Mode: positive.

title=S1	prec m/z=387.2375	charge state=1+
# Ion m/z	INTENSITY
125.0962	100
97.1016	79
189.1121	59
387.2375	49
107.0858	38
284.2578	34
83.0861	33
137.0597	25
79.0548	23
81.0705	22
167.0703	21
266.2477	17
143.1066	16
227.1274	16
Ion formula C20H35O7+; adduct and structure open. Estimated probability 0.97. RT = 3.9 min.
Fragment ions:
79.0548 C6H7+
81.0705 C6H9+
83.0861 C6H11+
97.1016 C7H13+
107.0858 C8H11+
137.0597 C8H9O2+
143.1066 C8H15O2+
167.0703 C9H11O3+
189.1121 C9H17O4+
227.1274 C12H19O4+
387.2375 C20H35O7+ (precursor)

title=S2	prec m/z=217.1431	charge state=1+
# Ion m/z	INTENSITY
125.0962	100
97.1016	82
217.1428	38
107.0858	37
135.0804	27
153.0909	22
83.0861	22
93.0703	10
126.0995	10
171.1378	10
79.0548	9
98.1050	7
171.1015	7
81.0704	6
Ion formula C11H21O4+; adduct and structure open. Estimated probability 1.00. RT = 4.0 min.
Fragment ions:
79.0548 C6H7+
81.0704 C6H9+
83.0861 C6H11+
93.0703 C7H9+
97.1016 C7H13+
107.0858 C8H11+
135.0804 C9H11O+ (loss of C2H10O3)
153.0909 C9H13O2+ (loss of C2H8O2)
171.1015 C9H15O3+ (loss of C2H6O)
171.1378 C10H19O2+ (loss of CH2O2)
217.1428 C11H21O4+ (precursor)

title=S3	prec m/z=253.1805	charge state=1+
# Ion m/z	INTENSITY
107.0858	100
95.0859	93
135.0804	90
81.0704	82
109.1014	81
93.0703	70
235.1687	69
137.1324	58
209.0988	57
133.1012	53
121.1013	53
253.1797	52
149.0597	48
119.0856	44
C15H25O3+; most likely C15H24O3 as [M+H]+. No structure assigned. Estimated probability 0.94. RT = 4.0 min.
Fragment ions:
81.0704 C6H9+
93.0703 C7H9+
95.0859 C7H11+
107.0858 C8H11+
109.1014 C8H13+
119.0856 C9H11+
121.1013 C9H13+
135.0804 C9H11O+
137.1324 C10H17+
235.1687 C15H23O2+ (loss of H2O)
253.1797 C15H25O3+ (precursor)

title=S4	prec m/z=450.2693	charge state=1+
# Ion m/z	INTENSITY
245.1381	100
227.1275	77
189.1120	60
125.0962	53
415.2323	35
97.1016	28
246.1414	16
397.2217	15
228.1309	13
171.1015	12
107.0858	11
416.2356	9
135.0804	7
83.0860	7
Tentative composition C21H40NO9+. RT = 4.0 min.
Fragment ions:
83.0860 C6H11+
97.1016 C7H13+
107.0858 C8H11+
135.0804 C9H11O+
171.1015 C9H15O3+
189.1120 C9H17O4+
227.1275 C12H19O4+
245.1381 C12H21O5+
397.2217 C21H33O7+ (loss of 2 H2O + NH3)
415.2323 C21H35O8+ (loss of H2O + NH3)

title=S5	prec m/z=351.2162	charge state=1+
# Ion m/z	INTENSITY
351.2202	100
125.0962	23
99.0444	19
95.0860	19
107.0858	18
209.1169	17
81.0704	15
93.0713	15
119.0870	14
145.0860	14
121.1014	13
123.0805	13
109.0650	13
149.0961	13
No annotation. RT = 3.9 min

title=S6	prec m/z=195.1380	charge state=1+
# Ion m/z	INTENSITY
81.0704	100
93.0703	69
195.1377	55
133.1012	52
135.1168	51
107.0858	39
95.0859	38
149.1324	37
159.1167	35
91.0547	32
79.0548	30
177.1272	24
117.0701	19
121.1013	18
Ion formula C12H19O2+; adduct and structure open. Estimated probability 1.00. RT = 3.8 min.
Fragment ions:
79.0548 C6H7+
81.0704 C6H9+
91.0547 C7H7+
93.0703 C7H9+
95.0859 C7H11+
107.0858 C8H11+ (loss of C4H8O2)
117.0701 C9H9+ (loss of C3H10O2)
121.1013 C9H13+ (loss of C3H6O2)
135.1168 C10H15+ (loss of C2H4O2)
149.1324 C11H17+ (loss of CH2O2)
159.1167 C12H15+ (loss of 2 H2O)
177.1272 C12H17O+ (loss of H2O)
195.1377 C12H19O2+ (precursor)

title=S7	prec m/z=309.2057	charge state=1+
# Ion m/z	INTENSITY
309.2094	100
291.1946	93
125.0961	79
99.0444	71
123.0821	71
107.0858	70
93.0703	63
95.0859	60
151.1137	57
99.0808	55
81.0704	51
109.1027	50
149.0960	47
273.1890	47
No confident match or formula. RT = 3.9 min

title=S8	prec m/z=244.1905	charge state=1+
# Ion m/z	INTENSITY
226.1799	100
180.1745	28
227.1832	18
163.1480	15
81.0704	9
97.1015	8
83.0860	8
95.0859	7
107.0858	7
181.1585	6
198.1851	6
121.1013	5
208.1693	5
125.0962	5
C13H26NO3+; most likely C13H25NO3 as [M+H]+. No structure assigned. Estimated probability 0.97. RT = 3.7 min.
Possible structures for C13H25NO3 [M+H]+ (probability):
13-amino-13-oxotridecanoic acid, NC(=O)CCCCCCCCCCCC(=O)O (in silico), p=0.21
other, p=0.79
Fragment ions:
81.0704 C6H9+
83.0860 C6H11+
95.0859 C7H11+
97.1015 C7H13+
107.0858 C8H11+
121.1013 C9H13+
163.1480 C12H19+ (loss of CH7NO3)
180.1745 C12H22N+ (loss of CH2O2 + H2O)
181.1585 C12H21O+ (loss of CH5NO2)
198.1851 C12H24NO+ (loss of CH2O2)
208.1693 C13H22NO+ (loss of 2 H2O)
226.1799 C13H24NO2+ (loss of H2O)

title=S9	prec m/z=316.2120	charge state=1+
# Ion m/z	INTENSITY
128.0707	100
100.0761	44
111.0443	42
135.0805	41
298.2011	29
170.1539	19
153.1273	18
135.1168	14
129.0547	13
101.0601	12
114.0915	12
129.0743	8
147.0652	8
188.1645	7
C16H30NO5+; most likely C16H29NO5 as [M+H]+. No structure assigned. Estimated probability 0.76. RT = 3.8 min.
Fragment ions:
100.0761 C5H10NO+
101.0601 C5H9O2+
111.0443 C6H7O2+
114.0915 C6H12NO+
128.0707 C6H10NO2+
129.0547 C6H9O3+
135.0805 C9H11O+
135.1168 C10H15+
147.0652 C6H11O4+
153.1273 C10H17O+
170.1539 C10H20NO+
188.1645 C10H22NO2+
298.2011 C16H28NO4+ (loss of H2O)

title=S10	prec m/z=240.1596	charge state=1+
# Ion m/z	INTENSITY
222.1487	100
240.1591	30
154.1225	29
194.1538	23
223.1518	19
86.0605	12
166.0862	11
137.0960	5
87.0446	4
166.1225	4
C13H22NO3+; most likely C13H21NO3 as [M+H]+. No structure assigned. Estimated probability 0.81. RT = 4.0 min.
Fragment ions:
86.0605 C4H8NO+
87.0446 C4H7O2+
137.0960 C9H13O+
154.1225 C9H16NO+ (loss of C4H6O2)
166.0862 C9H12NO2+ (loss of C4H10O)
166.1225 C10H16NO+ (loss of C3H6O2)
194.1538 C12H20NO+ (loss of CH2O2)
222.1487 C13H20NO2+ (loss of H2O)
240.1591 C13H22NO3+ (precursor)

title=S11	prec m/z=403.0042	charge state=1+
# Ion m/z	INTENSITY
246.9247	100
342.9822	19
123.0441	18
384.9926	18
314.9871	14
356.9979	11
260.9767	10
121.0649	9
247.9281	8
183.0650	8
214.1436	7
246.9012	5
Unknown. RT = 3.7 min

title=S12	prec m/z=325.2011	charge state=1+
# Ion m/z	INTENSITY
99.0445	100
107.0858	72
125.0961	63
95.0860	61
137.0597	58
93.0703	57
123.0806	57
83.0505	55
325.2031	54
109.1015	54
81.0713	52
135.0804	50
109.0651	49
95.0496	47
C18H29O5+; most likely C18H28O5 as [M+H]+. No structure assigned. Estimated probability 0.87. RT = 3.9 min.
Possible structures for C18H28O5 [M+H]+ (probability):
Hymeglusin, CC(=CC(=O)O)C=C(C)CC(C)CCCCC1OC(=O)C1CO, p=0.09
CC12CC3OCCCC3OC1CC1OC3CCCOC3CC1O2, p=0.05
other, p=0.86
Fragment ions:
93.0703 C7H9+
95.0496 C6H7O+
95.0860 C7H11+
99.0445 C5H7O2+
107.0858 C8H11+
109.0651 C7H9O+
109.1015 C8H13+
123.0806 C8H11O+
135.0804 C9H11O+
137.0597 C8H9O2+
325.2031 C18H29O5+ (precursor)

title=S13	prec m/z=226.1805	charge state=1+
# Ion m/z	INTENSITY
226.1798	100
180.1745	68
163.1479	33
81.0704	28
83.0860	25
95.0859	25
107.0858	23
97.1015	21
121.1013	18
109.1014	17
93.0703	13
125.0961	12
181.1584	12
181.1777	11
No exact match. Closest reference: Brassylic acid, O=C(O)CCCCCCCCCCCC(=O)O ([M+H-H2O]+ 227.1642), shifted by -0.9840 (+HN -O). That gives C13H24NO2+. The formula is firmer than the structure. May be an in-source fragment of S8. RT = 3.7 min.
Fragment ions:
81.0704 C6H9+
83.0860 C6H11+
93.0703 C7H9+
95.0859 C7H11+
97.1015 C7H13+
107.0858 C8H11+
109.1014 C8H13+
121.1013 C9H13+
163.1479 C12H19+ (loss of CH5NO2)
180.1745 C12H22N+ (loss of CH2O2)
181.1584 C12H21O+ (loss of CH3NO)
226.1798 C13H24NO2+ (precursor)

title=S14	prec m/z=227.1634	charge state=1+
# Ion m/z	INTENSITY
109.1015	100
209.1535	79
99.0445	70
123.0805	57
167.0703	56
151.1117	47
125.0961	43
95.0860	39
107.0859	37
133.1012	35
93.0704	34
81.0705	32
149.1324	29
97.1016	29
C13H23O3+; most likely C13H22O3 as [M+H]+. No structure assigned. Estimated probability 0.96. RT = 3.9 min.
Fragment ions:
81.0705 C6H9+
93.0704 C7H9+
95.0860 C7H11+
97.1016 C7H13+
99.0445 C5H7O2+
107.0859 C8H11+
109.1015 C8H13+
123.0805 C8H11O+
149.1324 C11H17+ (loss of C2H6O3)
151.1117 C10H15O+ (loss of C3H8O2)
209.1535 C13H21O2+ (loss of H2O)

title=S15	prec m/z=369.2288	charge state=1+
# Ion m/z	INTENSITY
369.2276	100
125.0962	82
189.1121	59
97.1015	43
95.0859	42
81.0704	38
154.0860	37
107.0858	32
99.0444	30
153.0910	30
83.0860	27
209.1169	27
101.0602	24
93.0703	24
Ion formula C20H33O6+; adduct and structure open. Estimated probability 1.00. RT = 3.8 min.
Fragment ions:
81.0704 C6H9+
83.0860 C6H11+
93.0703 C7H9+
95.0859 C7H11+
97.1015 C7H13+
99.0444 C5H7O2+
101.0602 C5H9O2+
107.0858 C8H11+
153.0910 C9H13O2+
189.1121 C9H17O4+
209.1169 C12H17O3+
369.2276 C20H33O6+ (precursor)

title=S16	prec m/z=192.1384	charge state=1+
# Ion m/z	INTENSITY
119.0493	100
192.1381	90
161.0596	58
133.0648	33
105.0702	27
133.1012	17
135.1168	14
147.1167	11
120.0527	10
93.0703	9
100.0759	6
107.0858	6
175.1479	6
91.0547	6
Ion formula C12H18NO+; adduct and structure open. Estimated probability 1.00. RT = 3.9 min.
Fragment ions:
91.0547 C7H7+
93.0703 C7H9+ (loss of C5H9NO)
100.0759 C5H10NO+ (loss of C7H8)
105.0702 C8H9+ (loss of C4H9NO)
107.0858 C8H11+ (loss of C4H7NO)
119.0493 C8H7O+ (loss of C4H11N)
133.0648 C9H9O+ (loss of C3H9N)
135.1168 C10H15+ (loss of C2H3NO)
147.1167 C11H15+ (loss of CH3NO)
192.1381 C12H18NO+ (precursor)

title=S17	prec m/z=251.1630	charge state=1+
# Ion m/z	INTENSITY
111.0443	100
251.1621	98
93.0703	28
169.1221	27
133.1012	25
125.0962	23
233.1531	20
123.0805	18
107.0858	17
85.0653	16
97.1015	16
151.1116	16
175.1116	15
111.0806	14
Not annotated. RT = 3.7 min

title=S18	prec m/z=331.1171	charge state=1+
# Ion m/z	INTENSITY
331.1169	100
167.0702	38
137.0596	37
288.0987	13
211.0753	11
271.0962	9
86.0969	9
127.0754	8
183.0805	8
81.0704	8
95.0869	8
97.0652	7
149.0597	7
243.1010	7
Formula only (level 4): C18H18O6, [M+H]+. RT = 3.7 min.
Fragment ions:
81.0704 C6H9+
97.0652 C6H9O+
127.0754 C7H11O2+
137.0596 C8H9O2+
149.0597 C9H9O2+
167.0702 C9H11O3+
183.0805 C13H11O+
211.0753 C14H11O2+
243.1010 C15H15O3+ (loss of C3H4O3)
271.0962 C16H15O4+ (loss of C2H4O2)
288.0987 C16H16O5+•
331.1169 C18H19O6+ (precursor)

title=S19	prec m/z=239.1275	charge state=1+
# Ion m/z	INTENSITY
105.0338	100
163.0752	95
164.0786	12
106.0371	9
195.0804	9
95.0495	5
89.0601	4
C13H19O4+; most likely C13H18O4 as [M+H]+. No structure assigned. Estimated probability 0.95. RT = 3.7 min.
Fragment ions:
89.0601 C4H9O2+
95.0495 C6H7O+
105.0338 C7H5O+
163.0752 C10H11O2+ (loss of C3H8O2)

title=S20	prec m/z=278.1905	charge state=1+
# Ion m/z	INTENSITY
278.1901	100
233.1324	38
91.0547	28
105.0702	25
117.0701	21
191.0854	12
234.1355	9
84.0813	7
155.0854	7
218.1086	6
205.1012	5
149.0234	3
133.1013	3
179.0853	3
Ion formula C20H24N+; adduct and structure open. Likely class: Dibenzocycloheptenes. Estimated probability 1.00. RT = 3.9 min.
Fragment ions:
84.0813 C5H10N+
91.0547 C7H7+
105.0702 C8H9+
117.0701 C9H9+
155.0854 C12H11+
179.0853 C14H11+ (loss of C6H13N)
191.0854 C15H11+ (loss of C5H13N)
205.1012 C16H13+ (loss of C4H11N)
218.1086 C17H14+•
233.1324 C18H17+ (loss of C2H7N)
278.1901 C20H24N+ (precursor)

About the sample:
Listed for the study as a whole: Homo sapiens, environmental samples
MS platform: Orbitrap (Q-Exactive)
Study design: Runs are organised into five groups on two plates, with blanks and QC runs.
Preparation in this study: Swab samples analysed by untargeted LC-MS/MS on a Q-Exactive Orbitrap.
Material: swab
